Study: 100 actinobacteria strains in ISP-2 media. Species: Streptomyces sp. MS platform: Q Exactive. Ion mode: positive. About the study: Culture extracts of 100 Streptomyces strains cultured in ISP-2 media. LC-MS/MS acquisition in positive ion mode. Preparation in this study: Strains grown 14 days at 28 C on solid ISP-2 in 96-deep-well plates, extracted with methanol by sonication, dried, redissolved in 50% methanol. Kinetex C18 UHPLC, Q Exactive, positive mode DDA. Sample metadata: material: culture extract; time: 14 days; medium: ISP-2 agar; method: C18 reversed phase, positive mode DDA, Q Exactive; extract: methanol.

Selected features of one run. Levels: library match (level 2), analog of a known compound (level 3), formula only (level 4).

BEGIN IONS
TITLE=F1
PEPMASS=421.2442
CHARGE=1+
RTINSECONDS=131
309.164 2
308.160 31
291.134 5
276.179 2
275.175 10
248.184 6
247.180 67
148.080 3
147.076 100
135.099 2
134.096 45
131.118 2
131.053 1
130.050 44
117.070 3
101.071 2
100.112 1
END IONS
Ion C21H33N4O5+, likely [M+H]+ of C21H32N4O5; structure open. Likely class: Polypeptides. Confidence 1.00.
Annotated peaks: 130.050 C5H8NO3+; 134.096 C9H12N+; 147.076 C5H11N2O3+; 247.180 C15H23N2O+; 275.175 C16H23N2O2+; 291.134 C15H19N2O4+; 308.160 C15H22N3O4+

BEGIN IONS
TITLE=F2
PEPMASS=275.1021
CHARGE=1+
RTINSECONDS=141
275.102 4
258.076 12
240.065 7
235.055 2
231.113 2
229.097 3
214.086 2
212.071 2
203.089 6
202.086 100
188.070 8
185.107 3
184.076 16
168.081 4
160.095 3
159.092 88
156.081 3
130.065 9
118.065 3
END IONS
Ion C14H15N2O4+, likely [M+H]+ of C14H14N2O4; structure open. Confidence 0.98.
Annotated peaks: 130.065 C9H8N+; 159.092 C10H11N2+; 168.081 C12H10N+; 184.076 C12H10NO+; 188.070 C11H10NO2+; 202.086 C12H12NO2+; 240.065 C14H10NO3+; 258.076 C14H12NO4+; 275.102 precursor
Chance of each structure for C14H14N2O4 [M+H]+: CC1(C(=O)O)NC(C(=O)O)Cc2c1[nH]c1ccccc21 (31%); O=C(O)CC1NC(C(=O)O)Cc2c1[nH]c1ccccc21 (in silico) (9%); 3-(1H-indol-3-yl)-2-(2-oxopropanoylamino)propanoic acid, CC(=O)C(=O)NC(Cc1c[nH]c2ccccc12)C(=O)O (in silico) (3%); other (57%)

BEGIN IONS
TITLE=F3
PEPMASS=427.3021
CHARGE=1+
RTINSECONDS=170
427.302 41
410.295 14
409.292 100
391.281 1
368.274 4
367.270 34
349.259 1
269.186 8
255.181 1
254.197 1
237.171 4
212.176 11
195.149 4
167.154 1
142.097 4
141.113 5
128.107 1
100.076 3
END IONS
C20H38N6O4, [M+H]+: leupeptin or an isomer (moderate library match). CC(=O)NC(CC(C)C)C(=O)NC(CC(C)C)C(=O)NC(C=O)CCCN=C(N)N.
Annotated peaks: 141.113 C6H13N4+; 142.097 C6H12N3O+; 212.176 C11H22N3O+; 237.171 C12H21N4O+; 269.186 C14H25N2O3+; 367.270 C19H35N4O3+; 409.292 C20H37N6O3+; 427.302 precursor

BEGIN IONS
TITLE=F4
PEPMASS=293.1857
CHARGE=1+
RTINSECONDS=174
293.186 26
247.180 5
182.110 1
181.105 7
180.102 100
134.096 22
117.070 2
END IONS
Ion formula C16H25N2O3+; adduct and structure open. Confidence 0.99.
Annotated peaks: 134.096 C9H12N+; 180.102 C10H14NO2+; 247.180 C15H23N2O+; 293.186 precursor

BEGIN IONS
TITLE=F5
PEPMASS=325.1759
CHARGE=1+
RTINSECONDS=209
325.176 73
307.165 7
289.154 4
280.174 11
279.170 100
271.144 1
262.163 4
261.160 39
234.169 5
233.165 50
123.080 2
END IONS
Ion C16H25N2O5+, likely [M+H]+ of C16H24N2O5; structure open. Confidence 0.76.
Annotated peaks: 233.165 C14H21N2O+; 261.160 C15H21N2O2+; 279.170 C15H23N2O3+; 307.165 C16H23N2O4+; 325.176 precursor

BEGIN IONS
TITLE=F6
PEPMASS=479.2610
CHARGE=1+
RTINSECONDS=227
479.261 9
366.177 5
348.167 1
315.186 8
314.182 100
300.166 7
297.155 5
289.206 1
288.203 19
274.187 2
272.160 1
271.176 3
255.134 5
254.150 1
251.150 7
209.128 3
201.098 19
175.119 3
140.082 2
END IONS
Ion C22H35N6O6+, likely [M+H]+ of C22H34N6O6; structure open. Confidence 0.99.
Annotated peaks: 201.098 C7H13N4O3+; 255.134 C12H19N2O4+; 288.203 C12H26N5O3+; 297.155 C13H21N4O4+; 300.166 C12H22N5O4+; 314.182 C13H24N5O4+; 366.177 C16H24N5O5+; 479.261 precursor

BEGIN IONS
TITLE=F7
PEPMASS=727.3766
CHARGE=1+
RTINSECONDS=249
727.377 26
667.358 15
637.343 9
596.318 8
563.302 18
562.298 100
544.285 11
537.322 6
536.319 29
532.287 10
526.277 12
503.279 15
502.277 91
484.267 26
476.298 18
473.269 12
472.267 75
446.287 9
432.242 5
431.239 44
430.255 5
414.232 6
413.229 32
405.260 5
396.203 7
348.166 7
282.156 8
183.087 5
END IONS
Not annotated.

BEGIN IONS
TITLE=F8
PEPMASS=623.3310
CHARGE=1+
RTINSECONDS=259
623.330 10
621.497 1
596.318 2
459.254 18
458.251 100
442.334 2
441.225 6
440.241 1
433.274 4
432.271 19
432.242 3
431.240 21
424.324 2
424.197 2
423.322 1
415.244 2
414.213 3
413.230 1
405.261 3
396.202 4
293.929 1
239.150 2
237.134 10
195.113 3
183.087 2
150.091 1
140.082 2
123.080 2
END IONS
Unassigned.

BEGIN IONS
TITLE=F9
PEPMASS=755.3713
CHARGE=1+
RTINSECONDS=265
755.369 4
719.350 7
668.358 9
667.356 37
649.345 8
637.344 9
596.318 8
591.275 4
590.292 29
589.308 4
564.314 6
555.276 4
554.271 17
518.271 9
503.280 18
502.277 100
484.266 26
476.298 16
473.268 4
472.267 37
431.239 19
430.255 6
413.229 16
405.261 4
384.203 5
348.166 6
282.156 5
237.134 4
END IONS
Formula only (level 4): C35H54N4O14, [M+H]+.
Annotated peaks: 282.156 C11H24NO7+; 348.166 C15H26NO8+; 384.203 C19H30NO7+; 405.261 C19H37N2O7+; 430.255 C20H36N3O7+; 431.239 C20H35N2O8+; 472.267 C22H38N3O8+; 476.298 C22H42N3O8+; 484.266 C23H38N3O8+; 502.277 C23H40N3O9+; 518.271 C23H40N3O10+; 554.271 C26H40N3O10+; 590.292 C26H44N3O12+; 596.318 C29H46N3O10+; 667.356 C32H51N4O11+; 719.350 C35H51N4O12+; 755.369 precursor

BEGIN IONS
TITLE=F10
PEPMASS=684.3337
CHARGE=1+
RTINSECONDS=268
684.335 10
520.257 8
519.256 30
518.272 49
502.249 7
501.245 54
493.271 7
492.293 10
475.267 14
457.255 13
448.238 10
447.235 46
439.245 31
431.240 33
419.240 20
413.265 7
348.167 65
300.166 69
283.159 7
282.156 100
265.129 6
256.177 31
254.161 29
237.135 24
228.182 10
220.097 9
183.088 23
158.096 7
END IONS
Not annotated.

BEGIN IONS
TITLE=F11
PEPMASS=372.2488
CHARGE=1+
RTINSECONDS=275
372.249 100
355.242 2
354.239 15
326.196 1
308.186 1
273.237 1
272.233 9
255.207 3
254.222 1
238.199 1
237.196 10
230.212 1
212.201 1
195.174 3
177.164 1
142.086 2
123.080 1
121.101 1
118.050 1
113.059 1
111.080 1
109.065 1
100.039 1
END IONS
Ion C18H34N3O5+, likely [M+H]+ of C18H33N3O5; structure open. Confidence 0.94.
Annotated peaks: 100.039 C4H6NO2+; 111.080 C7H11O+; 113.059 C6H9O2+; 121.101 C9H13+; 123.080 C8H11O+; 142.086 C7H12NO2+; 177.164 C13H21+; 195.174 C13H23O+; 212.201 C13H26NO+; 230.212 C13H28NO2+; 237.196 C14H25N2O+; 254.222 C14H28N3O+; 255.207 C14H27N2O2+; 272.233 C14H30N3O2+; 308.186 C17H26NO4+; 326.196 C17H28NO5+; 354.239 C18H32N3O4+; 372.249 precursor

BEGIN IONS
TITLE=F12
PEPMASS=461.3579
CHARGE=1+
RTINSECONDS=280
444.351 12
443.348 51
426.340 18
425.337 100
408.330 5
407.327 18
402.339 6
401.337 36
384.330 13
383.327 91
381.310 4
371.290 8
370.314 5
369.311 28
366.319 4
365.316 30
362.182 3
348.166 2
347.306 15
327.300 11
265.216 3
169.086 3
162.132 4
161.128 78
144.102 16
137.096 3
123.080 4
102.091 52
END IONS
Ion C24H49N2O6+, likely [M+H]+ of C24H48N2O6; structure open. Confidence 0.98.
Annotated peaks: 102.091 C5H12NO+; 123.080 C8H11O+; 144.102 C7H14NO2+; 161.128 C7H17N2O2+; 327.300 C19H39N2O2+; 347.306 C22H39N2O+; 365.316 C22H41N2O2+; 369.311 C21H41N2O3+; 371.290 C20H39N2O4+; 383.327 C22H43N2O3+; 401.337 C22H45N2O4+; 407.327 C24H43N2O3+; 425.337 C24H45N2O4+; 443.348 C24H47N2O5+

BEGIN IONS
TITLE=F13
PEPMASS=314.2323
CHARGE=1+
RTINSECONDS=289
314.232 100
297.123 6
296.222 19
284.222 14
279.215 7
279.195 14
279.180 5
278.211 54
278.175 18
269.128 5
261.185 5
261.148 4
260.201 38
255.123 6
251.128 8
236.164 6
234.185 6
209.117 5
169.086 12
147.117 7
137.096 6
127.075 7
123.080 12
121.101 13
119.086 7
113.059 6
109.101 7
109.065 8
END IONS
Ion formula C17H32NO4+; adduct and structure open. Confidence 0.93.
Annotated peaks: 109.065 C7H9O+; 109.101 C8H13+; 113.059 C6H9O2+; 119.086 C9H11+; 121.101 C9H13+; 123.080 C8H11O+; 127.075 C7H11O2+; 137.096 C9H13O+; 147.117 C11H15+; 169.086 C9H13O3+; 234.185 C15H24NO+; 236.164 C14H22NO2+; 260.201 C17H26NO+; 261.185 C17H25O2+; 278.211 C17H28NO2+; 279.195 C17H27O3+; 284.222 C16H30NO3+; 296.222 C17H30NO3+; 314.232 precursor

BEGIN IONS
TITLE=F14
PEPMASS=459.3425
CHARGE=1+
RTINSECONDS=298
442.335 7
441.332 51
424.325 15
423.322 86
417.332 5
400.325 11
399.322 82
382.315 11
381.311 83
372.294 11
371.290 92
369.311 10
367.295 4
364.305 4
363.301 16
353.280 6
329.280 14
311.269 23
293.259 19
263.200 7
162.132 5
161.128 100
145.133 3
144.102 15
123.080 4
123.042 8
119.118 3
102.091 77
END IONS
Ion C24H47N2O6+, likely [M+H]+ of C24H46N2O6; structure open. Confidence 0.79.
Annotated peaks: 102.091 C5H12NO+; 144.102 C7H14NO2+; 161.128 C7H17N2O2+; 293.259 C18H33N2O+; 311.269 C18H35N2O2+; 329.280 C18H37N2O3+; 353.280 C20H37N2O3+; 363.301 C22H39N2O2+; 367.295 C21H39N2O3+; 369.311 C21H41N2O3+; 371.290 C20H39N2O4+; 381.311 C22H41N2O3+; 399.322 C22H43N2O4+; 417.332 C22H45N2O5+; 423.322 C24H43N2O4+; 441.332 C24H45N2O5+

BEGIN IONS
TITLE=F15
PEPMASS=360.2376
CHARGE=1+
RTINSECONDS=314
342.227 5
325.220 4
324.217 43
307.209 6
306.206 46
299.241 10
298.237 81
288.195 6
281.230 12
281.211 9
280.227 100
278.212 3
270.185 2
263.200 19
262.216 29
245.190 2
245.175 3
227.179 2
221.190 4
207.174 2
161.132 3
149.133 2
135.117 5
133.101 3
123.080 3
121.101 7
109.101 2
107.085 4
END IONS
Ion C18H34NO6+, likely [M+H]+ of C18H33NO6; structure open. Confidence 0.99.
Annotated peaks: 107.085 C8H11+; 121.101 C9H13+; 135.117 C10H15+; 221.190 C15H25O+; 262.216 C17H28NO+; 263.200 C17H27O2+; 280.227 C17H30NO2+; 281.211 C17H29O3+; 288.195 C18H26NO2+; 298.237 C17H32NO3+; 306.206 C18H28NO3+; 324.217 C18H30NO4+; 342.227 C18H32NO5+

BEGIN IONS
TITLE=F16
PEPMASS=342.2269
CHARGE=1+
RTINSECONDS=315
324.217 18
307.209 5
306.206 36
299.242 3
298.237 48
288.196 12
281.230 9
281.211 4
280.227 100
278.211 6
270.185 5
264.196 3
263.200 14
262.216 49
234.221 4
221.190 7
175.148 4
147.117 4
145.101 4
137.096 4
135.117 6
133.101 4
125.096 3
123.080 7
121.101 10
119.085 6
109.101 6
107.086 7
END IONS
Ion C18H32NO5+, likely [M+H]+ of C18H31NO5; structure open. Confidence 0.95.
Annotated peaks: 107.086 C8H11+; 109.101 C8H13+; 119.085 C9H11+; 121.101 C9H13+; 123.080 C8H11O+; 133.101 C10H13+; 135.117 C10H15+; 137.096 C9H13O+; 145.101 C11H13+; 147.117 C11H15+; 175.148 C13H19+; 221.190 C15H25O+; 262.216 C17H28NO+; 263.200 C17H27O2+; 270.185 C18H24NO+; 278.211 C17H28NO2+; 280.227 C17H30NO2+; 288.196 C18H26NO2+; 298.237 C17H32NO3+; 306.206 C18H28NO3+; 324.217 C18H30NO4+

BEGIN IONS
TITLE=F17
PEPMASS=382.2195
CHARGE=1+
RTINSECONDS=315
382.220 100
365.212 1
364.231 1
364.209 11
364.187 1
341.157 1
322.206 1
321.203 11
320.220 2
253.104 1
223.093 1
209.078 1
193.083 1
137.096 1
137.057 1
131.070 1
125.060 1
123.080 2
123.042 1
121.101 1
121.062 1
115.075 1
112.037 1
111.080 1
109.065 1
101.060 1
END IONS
Ion C18H33NNaO6+, likely [M+Na]+ of C18H33NO6; structure open. Confidence 0.98.
Annotated peaks: 101.060 C5H9O2+; 109.065 C7H9O+; 111.080 C7H11O+; 112.037 C3H7NNaO2+; 115.075 C6H11O2+; 121.062 C6H10NaO+; 121.101 C9H13+; 123.042 C5H8NaO2+; 123.080 C8H11O+; 125.060 C7H9O2+; 131.070 C6H11O3+; 137.057 C6H10NaO2+; 137.096 C9H13O+; 193.083 C9H14NaO3+; 209.078 C9H14NaO4+; 223.093 C10H16NaO4+; 253.104 C11H18NaO5+; 320.220 C17H31NNaO3+; 321.203 C17H30NaO4+; 364.209 C18H31NNaO5+; 382.220 precursor

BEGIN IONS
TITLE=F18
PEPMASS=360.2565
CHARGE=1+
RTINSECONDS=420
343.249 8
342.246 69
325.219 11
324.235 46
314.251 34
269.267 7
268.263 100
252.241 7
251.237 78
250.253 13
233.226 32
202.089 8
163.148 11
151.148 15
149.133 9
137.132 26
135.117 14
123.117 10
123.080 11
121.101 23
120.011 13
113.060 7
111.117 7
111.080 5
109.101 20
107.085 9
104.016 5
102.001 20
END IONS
Ion C19H38NO3S+, likely [M+H]+ of C19H37NO3S; structure open. Confidence 0.98.
Annotated peaks: 102.001 C3H4NOS+; 104.016 C3H6NOS+; 107.085 C8H11+; 109.101 C8H13+; 111.080 C7H11O+; 111.117 C8H15+; 113.060 C6H9O2+; 120.011 C3H6NO2S+; 121.101 C9H13+; 123.080 C8H11O+; 123.117 C9H15+; 135.117 C10H15+; 137.132 C10H17+; 149.133 C11H17+; 151.148 C11H19+; 163.148 C12H19+; 202.089 C9H16NO2S+; 233.226 C17H29+; 250.253 C17H32N+; 251.237 C17H31O+; 268.263 C17H34NO+; 314.251 C18H36NOS+; 324.235 C19H34NOS+; 325.219 C19H33O2S+; 342.246 C19H36NO2S+

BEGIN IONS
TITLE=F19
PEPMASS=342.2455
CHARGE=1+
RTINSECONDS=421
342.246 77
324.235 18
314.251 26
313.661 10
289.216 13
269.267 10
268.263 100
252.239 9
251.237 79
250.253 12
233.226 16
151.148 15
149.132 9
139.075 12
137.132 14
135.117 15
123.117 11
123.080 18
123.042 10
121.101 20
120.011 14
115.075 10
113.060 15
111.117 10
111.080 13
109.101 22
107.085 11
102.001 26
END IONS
Best ion formula, uncertain: C19H36NO2S+. Confidence 0.83. Possibly an in-source product of F18.
Annotated peaks: 102.001 C3H4NOS+; 107.085 C8H11+; 109.101 C8H13+; 111.080 C7H11O+; 111.117 C8H15+; 113.060 C6H9O2+; 115.075 C6H11O2+; 120.011 C3H6NO2S+; 121.101 C9H13+; 123.080 C8H11O+; 123.117 C9H15+; 135.117 C10H15+; 137.132 C10H17+; 139.075 C8H11O2+; 149.132 C11H17+; 151.148 C11H19+; 233.226 C17H29+; 250.253 C17H32N+; 251.237 C17H31O+; 268.263 C17H34NO+; 314.251 C18H36NOS+; 324.235 C19H34NOS+; 342.246 precursor

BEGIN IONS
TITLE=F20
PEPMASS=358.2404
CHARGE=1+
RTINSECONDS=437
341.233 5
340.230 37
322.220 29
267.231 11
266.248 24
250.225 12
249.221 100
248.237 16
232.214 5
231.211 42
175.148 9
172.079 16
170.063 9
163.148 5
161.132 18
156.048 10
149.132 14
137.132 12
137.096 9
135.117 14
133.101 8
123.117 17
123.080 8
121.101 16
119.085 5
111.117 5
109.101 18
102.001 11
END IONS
Best ion formula, uncertain: C19H36NO3S+. Confidence 0.84.
Annotated peaks: 102.001 C3H4NOS+; 109.101 C8H13+; 111.117 C8H15+; 119.085 C9H11+; 121.101 C9H13+; 123.080 C8H11O+; 123.117 C9H15+; 133.101 C10H13+; 135.117 C10H15+; 137.096 C9H13O+; 137.132 C10H17+; 149.132 C11H17+; 156.048 C7H10NOS+; 161.132 C12H17+; 163.148 C12H19+; 170.063 C8H12NOS+; 172.079 C8H14NOS+; 175.148 C13H19+; 231.211 C17H27+; 248.237 C17H30N+; 249.221 C17H29O+; 266.248 C17H32NO+; 267.231 C17H31O2+; 322.220 C19H32NOS+; 340.230 C19H34NO2S+

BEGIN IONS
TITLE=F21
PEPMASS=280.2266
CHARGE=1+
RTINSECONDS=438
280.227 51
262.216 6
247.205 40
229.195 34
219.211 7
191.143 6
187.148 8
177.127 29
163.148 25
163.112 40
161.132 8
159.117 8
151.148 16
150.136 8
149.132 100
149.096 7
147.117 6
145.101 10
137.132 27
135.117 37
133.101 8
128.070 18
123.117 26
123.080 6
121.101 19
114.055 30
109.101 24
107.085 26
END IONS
Ion formula C17H30NO2+; adduct and structure open. Confidence 0.99.
Annotated peaks: 107.085 C8H11+; 109.101 C8H13+; 114.055 C5H8NO2+; 121.101 C9H13+; 123.080 C8H11O+; 123.117 C9H15+; 128.070 C6H10NO2+; 133.101 C10H13+; 135.117 C10H15+; 137.132 C10H17+; 145.101 C11H13+; 147.117 C11H15+; 149.096 C10H13O+; 149.132 C11H17+; 151.148 C11H19+; 161.132 C12H17+; 163.112 C11H15O+; 163.148 C12H19+; 177.127 C12H17O+; 187.148 C14H19+; 191.143 C13H19O+; 219.211 C16H27+; 262.216 C17H28NO+; 280.227 precursor

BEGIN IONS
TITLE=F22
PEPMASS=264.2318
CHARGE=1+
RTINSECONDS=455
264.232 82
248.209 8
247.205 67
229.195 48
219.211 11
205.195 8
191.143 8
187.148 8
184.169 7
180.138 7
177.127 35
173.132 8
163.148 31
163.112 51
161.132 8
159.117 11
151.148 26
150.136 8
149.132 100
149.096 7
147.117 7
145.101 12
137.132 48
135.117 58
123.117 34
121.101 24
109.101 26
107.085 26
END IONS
Ion formula C17H30NO+; adduct and structure open. Confidence 0.96.
Annotated peaks: 107.085 C8H11+; 109.101 C8H13+; 121.101 C9H13+; 123.117 C9H15+; 135.117 C10H15+; 137.132 C10H17+; 145.101 C11H13+; 147.117 C11H15+; 149.096 C10H13O+; 149.132 C11H17+; 151.148 C11H19+; 161.132 C12H17+; 163.112 C11H15O+; 163.148 C12H19+; 177.127 C12H17O+; 180.138 C11H18NO+; 184.169 C11H22NO+; 187.148 C14H19+; 191.143 C13H19O+; 205.195 C15H25+; 219.211 C16H27+; 229.195 C17H25+; 247.205 C17H27O+; 264.232 precursor

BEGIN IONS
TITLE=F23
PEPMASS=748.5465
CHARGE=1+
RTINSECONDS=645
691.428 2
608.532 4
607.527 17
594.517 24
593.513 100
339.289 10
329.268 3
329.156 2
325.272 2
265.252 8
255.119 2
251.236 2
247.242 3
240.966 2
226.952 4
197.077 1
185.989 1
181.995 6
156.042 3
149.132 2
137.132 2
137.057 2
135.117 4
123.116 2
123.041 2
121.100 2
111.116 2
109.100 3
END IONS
Best ion formula, uncertain: C40H79NO9P+. Confidence 0.53.
Annotated peaks: 135.117 C10H15+; 265.252 C18H33O+; 339.289 C21H39O3+; 593.513 C37H69O5+; 607.527 C38H71O5+
